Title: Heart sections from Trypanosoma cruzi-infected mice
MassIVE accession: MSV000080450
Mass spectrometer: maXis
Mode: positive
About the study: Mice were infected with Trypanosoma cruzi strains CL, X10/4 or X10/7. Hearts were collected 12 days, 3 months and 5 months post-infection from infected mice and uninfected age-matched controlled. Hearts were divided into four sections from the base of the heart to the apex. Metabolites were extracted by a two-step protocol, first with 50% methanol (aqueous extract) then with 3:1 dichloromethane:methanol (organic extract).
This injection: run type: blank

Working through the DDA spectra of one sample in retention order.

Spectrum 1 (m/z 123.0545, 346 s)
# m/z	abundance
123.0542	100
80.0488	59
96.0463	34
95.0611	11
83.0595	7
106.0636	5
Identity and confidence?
Ion C6H7N2O+, likely [M+H]+ of C6H6N2O; structure open. Estimated probability 0.90.
Chance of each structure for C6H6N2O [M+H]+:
  Nicotinamide, NC(=O)c1cccnc1 0.16
  Isonicotinamide, NC(=O)c1ccncc1 0.11
  not listed 0.73

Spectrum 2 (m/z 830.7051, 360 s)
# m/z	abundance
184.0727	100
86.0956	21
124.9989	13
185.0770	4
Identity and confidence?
[M+H]+ of PC O-40:1, C48H96NO7P (rule-based lipid annotation).

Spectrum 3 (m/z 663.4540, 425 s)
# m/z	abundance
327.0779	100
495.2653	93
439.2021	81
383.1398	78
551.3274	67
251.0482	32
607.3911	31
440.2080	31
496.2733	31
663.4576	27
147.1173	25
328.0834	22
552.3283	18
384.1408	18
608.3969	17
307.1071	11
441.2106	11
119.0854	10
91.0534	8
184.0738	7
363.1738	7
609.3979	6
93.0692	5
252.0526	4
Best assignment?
Tentative: Tris(2,4-di-tert-butylphenyl)phosphate (C42H63O4P, [M+H]+), CC(C)(C)c1ccc(OP(=O)(Oc2ccc(C(C)(C)C)cc2C(C)(C)C)Oc2ccc(C(C)(C)C)cc2C(C)(C)C)c(C(C)(C)C)c1, or a close isomer.

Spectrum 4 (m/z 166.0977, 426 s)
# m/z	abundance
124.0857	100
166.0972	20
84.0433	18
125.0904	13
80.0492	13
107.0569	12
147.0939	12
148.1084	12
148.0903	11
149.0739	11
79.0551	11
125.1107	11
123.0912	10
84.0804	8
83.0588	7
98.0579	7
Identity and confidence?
Ion C8H12N3O+, likely [M+H]+ of C8H11N3O; structure open. Estimated probability 0.92.

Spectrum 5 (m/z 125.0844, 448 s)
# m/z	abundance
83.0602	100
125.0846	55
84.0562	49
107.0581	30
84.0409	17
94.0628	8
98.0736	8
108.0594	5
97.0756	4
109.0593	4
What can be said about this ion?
No confident match or formula.

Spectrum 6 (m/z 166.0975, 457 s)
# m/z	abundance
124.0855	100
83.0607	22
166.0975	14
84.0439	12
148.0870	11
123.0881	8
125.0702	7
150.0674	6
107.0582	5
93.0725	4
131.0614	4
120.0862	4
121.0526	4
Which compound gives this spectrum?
Ion C8H12N3O+, likely [M+H]+ of C8H11N3O; structure open. Estimated probability 0.87.
Chance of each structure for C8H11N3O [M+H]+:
  CC(=O)Nc1ccc(C)c(N)n1 (in silico) 0.08
  CC(=O)Nc1cc(C)cc(N)n1 (in silico) 0.04
  CC(=O)Nc1nc(N)ccc1C (in silico) 0.03
  not listed 0.85

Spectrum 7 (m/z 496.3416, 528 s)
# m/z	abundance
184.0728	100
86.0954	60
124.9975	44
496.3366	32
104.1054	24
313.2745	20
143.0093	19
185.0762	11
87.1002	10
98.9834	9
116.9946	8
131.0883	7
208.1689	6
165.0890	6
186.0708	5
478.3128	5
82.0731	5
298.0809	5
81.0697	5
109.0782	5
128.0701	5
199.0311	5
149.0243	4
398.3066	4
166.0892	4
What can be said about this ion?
Ion formula C24H51NO7P+; adduct and structure open. Class: Glycerophospholipids. Estimated probability 0.99.
